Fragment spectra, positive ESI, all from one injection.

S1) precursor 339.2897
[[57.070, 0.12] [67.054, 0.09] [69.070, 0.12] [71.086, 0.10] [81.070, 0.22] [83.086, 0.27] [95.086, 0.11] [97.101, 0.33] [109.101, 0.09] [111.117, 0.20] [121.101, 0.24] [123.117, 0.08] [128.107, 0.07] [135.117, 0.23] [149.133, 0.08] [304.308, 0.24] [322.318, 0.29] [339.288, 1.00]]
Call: The ion is C21H39O3+. Likely class: Glycerolipids. May be an in-source fragment.
Peak assignments: 339.288 C21H39O3+ (precursor) | 149.133 C11H17+ | 135.117 C10H15+ | 123.117 C9H15+ | 121.101 C9H13+ | 111.117 C8H15+ | 109.101 C8H13+ | 97.101 C7H13+ | 95.086 C7H11+ | 83.086 C6H11+ | 81.070 C6H9+ | 71.086 C5H11+ | 69.070 C5H9+ | 67.054 C5H7+ | 57.070 C4H9+

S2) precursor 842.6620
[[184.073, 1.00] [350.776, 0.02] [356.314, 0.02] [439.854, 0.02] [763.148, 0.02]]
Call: PC 40:2, C48H92NO8P, [M+H]+; phosphatidylcholine by its class-specific fragments. Sum composition; the individual chains are not resolved.
Peak assignments: 184.073 C5H15NO4P+

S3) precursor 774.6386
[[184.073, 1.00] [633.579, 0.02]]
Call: Level 3: PC O-36:1 | C44H88NO7P | [M+H]+.
Peak assignments: 184.073 C5H15NO4P+

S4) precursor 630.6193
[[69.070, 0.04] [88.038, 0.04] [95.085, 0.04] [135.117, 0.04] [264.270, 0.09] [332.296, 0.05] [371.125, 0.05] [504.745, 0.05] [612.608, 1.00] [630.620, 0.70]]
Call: The ion is C42H80NO2+.
Peak assignments: 630.620 C42H80NO2+ (precursor) | 612.608 C42H78NO+ | 332.296 C22H38NO+ | 264.270 C18H34N+ | 135.117 C10H15+ | 95.085 C7H11+

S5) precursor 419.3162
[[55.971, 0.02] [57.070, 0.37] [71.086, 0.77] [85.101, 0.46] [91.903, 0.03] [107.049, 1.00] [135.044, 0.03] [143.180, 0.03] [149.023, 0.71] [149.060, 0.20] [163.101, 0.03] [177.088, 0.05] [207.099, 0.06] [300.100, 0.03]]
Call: The ion is C26H43O4+.
Peak assignments: 149.060 C9H9O2+ | 149.023 C8H5O3+ | 107.049 C7H7O+ | 85.101 C6H13+ | 71.086 C5H11+ | 57.070 C4H9+

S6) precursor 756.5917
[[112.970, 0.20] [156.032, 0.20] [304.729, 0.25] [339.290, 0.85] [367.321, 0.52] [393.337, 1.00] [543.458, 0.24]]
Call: The ion is C43H83NO7P+. Likely class: Glycerophospholipids.
Peak assignments: 393.337 C25H45O3+ | 367.321 C23H43O3+ | 339.290 C21H39O3+

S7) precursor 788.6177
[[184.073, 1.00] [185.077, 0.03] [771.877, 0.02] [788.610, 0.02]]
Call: [M+H]+ of PC 36:1, C44H86NO8P (rule-based lipid annotation).
Peak assignments: 788.610 C44H87NO8P+ (precursor) | 184.073 C5H15NO4P+

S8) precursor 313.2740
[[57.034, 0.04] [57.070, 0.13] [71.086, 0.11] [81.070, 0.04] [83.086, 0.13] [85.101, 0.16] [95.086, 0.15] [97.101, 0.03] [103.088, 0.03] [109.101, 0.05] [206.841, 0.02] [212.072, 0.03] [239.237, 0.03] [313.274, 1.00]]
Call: The ion is C19H37O3+. Likely class: Glycerolipids. May be an in-source fragment.
Peak assignments: 313.274 C19H37O3+ (precursor) | 239.237 C16H31O+ | 109.101 C8H13+ | 97.101 C7H13+ | 95.086 C7H11+ | 85.101 C6H13+ | 83.086 C6H11+ | 81.070 C6H9+ | 71.086 C5H11+ | 57.070 C4H9+ | 57.034 C3H5O+

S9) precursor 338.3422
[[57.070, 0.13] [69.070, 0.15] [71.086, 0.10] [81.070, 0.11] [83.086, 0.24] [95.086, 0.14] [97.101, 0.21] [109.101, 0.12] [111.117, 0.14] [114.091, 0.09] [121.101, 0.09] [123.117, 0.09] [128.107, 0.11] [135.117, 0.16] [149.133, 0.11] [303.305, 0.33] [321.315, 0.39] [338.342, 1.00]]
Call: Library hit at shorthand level: FA 22:1 amide | C22H43NO | [M+H]+. (fatty acid amide).
Peak assignments: 338.342 C22H44NO+ (precursor) | 321.315 C22H41O+ | 303.305 C22H39+ | 149.133 C11H17+ | 135.117 C10H15+ | 128.107 C7H14NO+ | 123.117 C9H15+ | 121.101 C9H13+ | 114.091 C6H12NO+ | 111.117 C8H15+ | 109.101 C8H13+ | 97.101 C7H13+ | 95.086 C7H11+ | 83.086 C6H11+ | 81.070 C6H9+ | 71.086 C5H11+ | 69.070 C5H9+ | 57.070 C4H9+

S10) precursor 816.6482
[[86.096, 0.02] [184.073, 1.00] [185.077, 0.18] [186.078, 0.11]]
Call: Lipid: PC 38:1 (C46H90NO8P, [M+H]+).
Peak assignments: 184.073 C5H15NO4P+

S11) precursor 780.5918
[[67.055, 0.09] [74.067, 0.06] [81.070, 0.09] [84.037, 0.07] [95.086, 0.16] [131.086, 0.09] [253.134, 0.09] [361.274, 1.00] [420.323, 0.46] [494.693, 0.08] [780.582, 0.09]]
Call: The ion is C45H83NO7P+. Likely class: Glycerophospholipids.
Peak assignments: 780.582 C45H83NO7P+ (precursor) | 420.323 C22H47NO4P+ | 361.274 C23H37O3+ | 131.086 C10H11+ | 95.086 C7H11+ | 81.070 C6H9+ | 67.055 C5H7+

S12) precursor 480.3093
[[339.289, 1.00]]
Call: LPE 18:1, C23H46NO7P, [M+H]+; lysophosphatidylethanolamine by its class-specific fragments. The chain is known only by its carbons and double bonds.
Peak assignments: 339.289 C21H39O3+

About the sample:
Source: Homo sapiens
Acquired on: Thermo Q Exactive Orbitrap
Sample: strain: 22Rv1; extract: butanol-methanol 1:1; genotype: THEM6 knockout 1 (CRISPR); material: prostate cancer cells; chromatography: Reversed phase; Acquity CSH C18 (100 x 2.1mm, 1.7um); condition: 22rv1_T6_KO1
Data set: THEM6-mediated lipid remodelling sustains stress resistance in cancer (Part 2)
